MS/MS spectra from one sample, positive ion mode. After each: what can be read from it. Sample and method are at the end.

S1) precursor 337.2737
71.086	258	C5H11+
79.054	352	C6H7+
81.070	621	C6H9+
93.070	506	C7H9+
95.086	472	C7H11+
99.081	270	C6H11O+
105.070	242	C8H9+
107.086	414	C8H11+
109.101	244	C8H13+
121.101	394	C9H13+
135.117	439	C10H15+
179.143	999	C12H19O+
277.216	718	C18H29O2+
291.195	476
Which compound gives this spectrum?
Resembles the [M+H]+ spectrum of FA 18:3;O (m/z 295.2268); the precursor differs by +C3H6. That gives C21H36O3 ([M+H]+). Most simply C3H6 more (longer chain), position undetermined. The formula is firmer than the structure. Observed at 838 s.

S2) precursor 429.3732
71.086	179	C5H11+
81.070	281	C6H9+
95.086	501	C7H11+
105.070	192	C8H9+
107.086	219	C8H11+
109.101	208	C8H13+
133.101	189	C10H13+
145.101	178	C11H13+
147.117	183	C11H15+
149.096	209	C10H13O+
159.117	199	C12H15+
175.112	321	C12H15O+
411.363	634	C29H47O+
429.373	999	C29H49O2+ (precursor)
Best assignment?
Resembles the [M+H-H2O]+ spectrum of cholestan-6-oxo-3,5-diol (LMST01010126) (CC(C)CCCC(C)C1CCC2C3CC(=O)C4(O)CC(O)CCC4(C)C3CCC12C, m/z 401.3414); the precursor differs by +C2H4. That gives C29H49O2+. Treat the relationship as a lead only. Observed at 858 s.

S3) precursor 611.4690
79.055	153	C6H7+
81.070	254	C6H9+
93.070	185	C7H9+
95.086	224	C7H11+
105.070	149	C8H9+
107.086	138	C8H11+
109.101	115	C8H13+
119.086	160	C9H11+
131.086	157	C10H11+
133.101	121	C10H13+
145.101	191	C11H13+
157.102	126	C12H13+
159.117	127	C12H15+
611.470	999	C39H63O5+ (precursor)
Identity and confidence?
Level 3: related to DG 36:6, with -H2 (-2.0157 Da). That gives C39H62O5 ([M+H]+). The scaffold is a hypothesis. Observed at 851 s.

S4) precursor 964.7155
71.086	211	C5H11+
73.065	87	C4H9O+
83.086	52	C6H11+
85.101	172	C6H13+
87.044	174	C4H7O2+
89.060	999	C4H9O2+
97.102	69	C7H13+
117.091	115	C6H13O2+
131.070	49	C6H11O3+
133.086	563	C6H13O3+
177.112	178	C8H17O4+
447.348	91	C28H47O4+
Identity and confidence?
C48H102NO17+; most likely C48H98O17 as [M+NH4]+. No structure assigned. Confidence 0.97. Observed at 901 s.
Structure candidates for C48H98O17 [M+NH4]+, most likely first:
- CCCCCCCCCCCCCCCCOCCOCCOCCOCCOCCOCCOCCOCCOCCOCCOCCOCCOCCOCCOCCOCCO: 30%
- something else: 70%

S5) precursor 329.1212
181.120	99	C9H18NaO2+
197.115	497	C9H18NaO3+
225.110	156	C10H18NaO4+
243.121	169	C10H20NaO5+
285.131	108	C12H22NaO6+
311.109	20	C13H20NaO7+
329.121	999	C13H22NaO8+ (precursor)
Identity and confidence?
C13H22NaO8+; most likely C13H22O8 as [M+Na]+. No structure assigned. Confidence 0.99. Observed at 935 s.

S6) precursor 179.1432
79.055	620	C6H7+
81.034	175	C5H5O+
81.070	792	C6H9+
83.049	333	C5H7O+
91.054	475	C7H7+
93.070	437	C7H9+
95.049	170	C6H7O+
95.086	744	C7H11+
97.065	368	C6H9O+
105.070	305	C8H9+
119.086	402	C9H11+
133.101	319	C10H13+
161.133	250	C12H17+
179.143	999	C12H19O+ (precursor)
Identity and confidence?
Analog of Perillaldehyde (C=C(C)C1CC=C(C=O)CC1); mass difference +28.0313, +C2H4. Formula C12H18O, [M+H]+. The scaffold is a hypothesis. Observed at 822 s.

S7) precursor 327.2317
81.070	246	C6H9+
93.070	625	C7H9+
95.049	518	C6H7O+
95.086	722	C7H11+
105.070	594	C8H9+
107.086	704	C8H11+
117.070	249	C9H9+
119.086	236	C9H11+
135.081	430	C9H11O+
145.101	999	C11H13+
163.112	633	C11H15O+
191.143	297	C13H19O+
205.159	470	C14H21O+
327.232	976	C22H31O2+ (precursor)
Annotation?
C22H31O2+; most likely C22H30O2 as [M+H]+. No structure assigned. Confidence 0.76. Observed at 820 s.

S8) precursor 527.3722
81.070	358	C6H9+
89.060	338
91.054	280	C7H7+
93.070	402	C7H9+
95.086	307	C7H11+
105.070	311	C8H9+
107.086	284	C8H11+
119.086	324	C9H11+
131.086	271	C10H11+
133.102	296	C10H13+
145.101	298	C11H13+
259.206	385	C18H27O+
351.254	454	C21H35O4+
527.375	999	C33H51O5+ (precursor)
Which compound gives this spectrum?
Composition C33H51O5+; not identified further. Confidence 0.99. Observed at 811 s.

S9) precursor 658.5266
71.086	204	C5H11+
81.070	371	C6H9+
83.086	204	C6H11+
95.086	331	C7H11+
105.070	115	C8H9+
107.086	199	C8H11+
109.101	510	C8H13+
227.128	117	C12H19O4+
229.143	364	C12H21O4+
269.175	270	C15H25O4+
275.201	310	C18H27O2+
313.273	999	C19H37O3+
467.372	285	C28H51O5+
507.404	434
Best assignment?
C37H72NO8+; most likely C37H68O8 as [M+NH4]+. No structure assigned. Confidence 0.96. Observed at 887 s.

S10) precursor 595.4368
79.055	413	C6H7+
81.070	870	C6H9+
93.070	331	C7H9+
95.086	391	C7H11+
105.070	274	C8H9+
107.086	270	C8H11+
109.065	353	C7H9O+
119.086	371	C9H11+
131.086	299	C10H11+
133.101	275	C10H13+
145.101	356	C11H13+
159.117	261	C12H15+
319.227	541	C20H31O3+
595.438	999	C38H59O5+ (precursor)
What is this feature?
Composition C38H59O5+; not identified further. This ion alone may not settle the call. Confidence 0.95. Observed at 842 s.

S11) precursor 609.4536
79.054	198	C6H7+
81.070	328	C6H9+
93.070	248	C7H9+
95.086	303	C7H11+
105.070	188	C8H9+
107.086	185	C8H11+
119.086	214	C9H11+
131.086	190	C10H11+
133.101	196	C10H13+
145.101	197	C11H13+
169.101	182	C13H13+
171.117	186	C13H15+
183.117	190	C14H15+
609.454	999	C39H61O5+ (precursor)
What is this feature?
Composition C39H61O5+; not identified further. Confidence 0.95. Observed at 834 s.

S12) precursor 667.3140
81.070	62	C6H9+
89.060	78
420.233	56	C30H30NO+
421.241	161
465.230	404
479.247	74
491.205	49
503.245	674
520.135	82
549.285	509
593.276	600	C35H37N4O5+
608.301	168
635.289	606	C37H39N4O6+
667.313	999	C38H43N4O7+ (precursor)
What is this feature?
C38H43N4O7+; most likely C38H42N4O7 as [M+H]+. No structure assigned. Confidence 0.93. Observed at 926 s.
Structure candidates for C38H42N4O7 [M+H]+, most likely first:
- COC(=O)CCC1=C(C)c2cc3[nH]c(cc4nc(cc5[nH]c(cc1n2)c(C)c5CCC(=O)OC)C(CCC(=O)OC)=C4C)c(C)c3C(C)=O: 27%
- C=Cc1c2[nH]c(c1C)C=C1N=C(C(=C(O)C(=O)OC)C3=NC(=CC4=NC(=C2)C(C)=C4CC)C(C)=C3C(=O)OC)C(CCC(=O)OCC)C1C: 13%
- CCC1=C(C)C2=NC1=CC1=C(C)C3=C(O)C(C)(C(=O)OC)C(=C4NC(=CC5=NC(=C2)C(CC(=O)OC)=C5C)C(C)C4CCC(=O)OC)C3=N1: 7%
- C=Cc1c(C)c2cc3nc(c4c5nc(cc6[nH]c(cc1[nH]2)c(C)c6CC)C(C)=C5C(=O)OC4(O)C(=O)OCC)C(CCC(=O)OCC)C3C: 4%
- COC(=O)CCC1=C(C)C2=NC1=Cc1[nH]c(c(=C(C)O)c1C)=CC1=NC(=CC3=NC(=C2)C(C)=C3CCC(=O)OC)C(CCC(=O)OC)=C1C: 4%
- something else: 45%

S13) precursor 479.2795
105.070	139	C8H9+
109.065	255	C7H9O+
119.086	140	C9H11+
131.086	110	C10H11+
143.086	111	C11H11+
145.101	111	C11H13+
157.101	139	C12H13+
171.117	96	C13H15+
183.117	119	C14H15+
195.117	119	C15H15+
286.193	125	C19H26O2+•
312.208	306	C21H28O2+•
433.274	148	C29H37O3+
479.279	999	C30H39O5+ (precursor)
What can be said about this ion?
Composition C30H39O5+; not identified further. Confidence 0.98. Observed at 884 s.

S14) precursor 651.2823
487.214	141
499.213	65
573.251	999	C35H33N4O4+
601.245	132	C36H33N4O5+
633.272	776	C37H37N4O6+
What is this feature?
C37H39N4O7+; most likely C37H38N4O7 as [M+H]+. No structure assigned. Class: Tetrapyrroles and derivatives. Confidence 0.98. Observed at 867 s.

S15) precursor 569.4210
79.054	321	C6H7+
81.070	375	C6H9+
83.086	322	C6H11+
91.054	412	C7H7+
93.070	460	C7H9+
95.086	337	C7H11+
105.070	486	C8H9+
107.086	340	C8H11+
119.086	488	C9H11+
133.101	457	C10H13+
145.101	368	C11H13+
149.096	367	C10H13O+
163.112	397	C11H15O+
275.200	999	C18H27O2+
Best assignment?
Composition C36H57O5+; not identified further. Confidence 0.93. Observed at 845 s.

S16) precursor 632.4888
81.070	279	C6H9+
83.086	257	C6H11+
91.054	223	C7H7+
93.070	227	C7H9+
95.086	269	C7H11+
105.070	373	C8H9+
107.086	237	C8H11+
119.086	310	C9H11+
121.101	272	C9H13+
133.101	299	C10H13+
145.101	262	C11H13+
163.112	327	C11H15O+
275.201	999	C18H27O2+
321.242	287	C20H33O3+
Annotation?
Composition C38H66NO6+; not identified further. Confidence 0.98. Observed at 886 s.

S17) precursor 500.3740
71.049	102	C4H7O+
97.065	140	C6H9O+
98.097	91	C6H12N+
122.060	137	C7H8NO+
124.076	288	C7H10NO+
136.076	664	C8H10NO+
140.071	221	C7H10NO2+
176.143	68	C12H18N+
194.154	69	C12H20NO+
204.139	160	C13H18NO+
222.149	999	C13H20NO2+
482.363	357	C31H48NO3+
Identity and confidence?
Composition C31H50NO4+; not identified further. Confidence 0.92. Observed at 870 s.

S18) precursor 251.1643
81.070	135	C6H9+
93.070	59	C7H9+
95.049	999	C6H7O+
95.086	92	C7H11+
119.086	90	C9H11+
121.065	58	C8H9O+
123.080	70	C8H11O+
135.117	58	C10H15+
145.101	199	C11H13+
147.081	122	C10H11O+
159.117	69	C12H15+
163.112	347	C11H15O+
187.112	79	C13H15O+
205.123	85	C13H17O2+
Annotation?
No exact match. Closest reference: FA 18:3;O2 ([M+H-H2O]+ 293.2111), shifted by -42.0470 (-C3H6). Ion formula C15H23O3+. The formula is firmer than the structure. Observed at 813 s.

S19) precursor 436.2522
79.055	231	C6H7+
81.070	999	C6H9+
83.086	183	C6H11+
85.065	279	C5H9O+
95.086	224	C7H11+
109.065	234	C7H9O+
127.112	297	C8H15O+
178.032	255	C9H8NOS+
269.145	179	C14H23NO2S+•
280.137	291	C15H22NO2S+
344.169	255
390.211	427	C22H32NO3S+
418.243	184	C24H36NO3S+
436.249	477	C24H38NO4S+ (precursor)
What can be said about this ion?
Composition C24H38NO4S+; not identified further. Confidence 0.94. Observed at 821 s.

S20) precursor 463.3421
79.055	410	C6H7+
81.070	627	C6H9+
91.054	524	C7H7+
93.070	539	C7H9+
95.086	603	C7H11+
105.070	798	C8H9+
119.086	786	C9H11+
131.086	787	C10H11+
133.101	393	C10H13+
145.101	638	C11H13+
159.117	396	C12H15+
353.247	554
371.259	534
417.301	999	C26H41O4+
What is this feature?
Tentative composition C28H47O5+. Confidence 0.81. Observed at 860 s.

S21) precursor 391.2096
247.131	54	C13H20NaO3+
265.141	999	C13H22NaO4+
391.210	634	C20H32NaO6+ (precursor)
Annotation?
C20H32NaO6+; most likely C20H32O6 as [M+Na]+. No structure assigned. Confidence 0.95. Observed at 819 s.

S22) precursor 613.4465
79.054	488	C6H7+
81.070	999	C6H9+
91.054	437	C7H7+
93.070	514	C7H9+
95.086	437	C7H11+
97.101	501	C7H13+
105.070	532	C8H9+
107.086	515	C8H11+
119.086	688	C9H11+
125.096	476	C8H13O+
133.101	516	C10H13+
147.117	480	C11H15+
259.206	679	C18H27O+
291.195	462	C18H27O3+
What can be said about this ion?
Composition C38H61O6+; not identified further. Confidence 1.00. Observed at 842 s.

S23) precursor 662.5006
79.055	700	C6H7+
81.070	960	C6H9+
91.054	479	C7H7+
93.070	999	C7H9+
95.086	714	C7H11+
105.070	468	C8H9+
107.086	605	C8H11+
109.101	323	C8H13+
119.086	390	C9H11+
121.101	406	C9H13+
133.101	382	C10H13+
135.117	355	C10H15+
335.258	677	C21H35O3+
529.389	608	C33H53O5+
What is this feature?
C39H68NO7+; most likely C39H64O7 as [M+NH4]+. No structure assigned. Confidence 0.91. Observed at 873 s.

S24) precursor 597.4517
79.054	445	C6H7+
81.070	431	C6H9+
83.086	523	C6H11+
91.054	433	C7H7+
93.070	439	C7H9+
95.086	393	C7H11+
105.070	568	C8H9+
107.086	422	C8H11+
119.086	619	C9H11+
131.086	402	C10H11+
133.101	565	C10H13+
145.101	474	C11H13+
163.112	475	C11H15O+
275.201	999	C18H27O2+
Best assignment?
Tentative composition C38H61O5+. Confidence 0.78. Observed at 884 s.

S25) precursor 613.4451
81.070	618	C6H9+
83.086	378	C6H11+
91.054	439	C7H7+
93.070	473	C7H9+
95.086	439	C7H11+
105.070	480	C8H9+
107.086	360	C8H11+
119.086	484	C9H11+
133.101	501	C10H13+
145.101	443	C11H13+
147.117	370	C11H15+
159.117	367	C12H15+
163.112	354	C11H15O+
275.201	999	C18H27O2+
Best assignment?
Composition C38H61O6+; not identified further. Confidence 1.00. Observed at 864 s.

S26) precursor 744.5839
71.086	219	C5H11+
73.065	83	C4H9O+
83.086	52	C6H11+
85.101	185	C6H13+
87.044	98	C4H7O2+
89.060	999	C4H9O2+
97.101	61	C7H13+
117.091	68	C6H13O2+
133.086	489	C6H13O3+
177.112	152	C8H17O4+
447.349	69
What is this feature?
C38H82NO12+; most likely C38H78O12 as [M+NH4]+. No structure assigned. Confidence 0.97. Observed at 904 s.
Structure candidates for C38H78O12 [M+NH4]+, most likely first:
- CCCCCCCCCCCCCCCCOCCOCCOCCOCCOCCOCCOCCOCCOCCOCCOCCO: 44%
- something else: 56%

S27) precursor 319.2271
79.054	472	C6H7+
81.070	908	C6H9+
91.054	409	C7H7+
93.070	373	C7H9+
95.086	340	C7H11+
107.086	353	C8H11+
119.086	465	C9H11+
158.997	652
186.992	322
209.978	481
230.955	571
273.185	382	C18H25O2+
275.941	734
319.224	999	C20H31O3+ (precursor)
Identity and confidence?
Composition C20H31O3+; not identified further. Confidence 1.00. Observed at 929 s.

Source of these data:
Source given for the study: Solanum lycopersicum
Mass spectrometer: Q Exactive
Method: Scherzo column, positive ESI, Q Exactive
Extract: methanol-water (1:1)
Material: soil
Data set: Tomato Endophyte Positive Mode
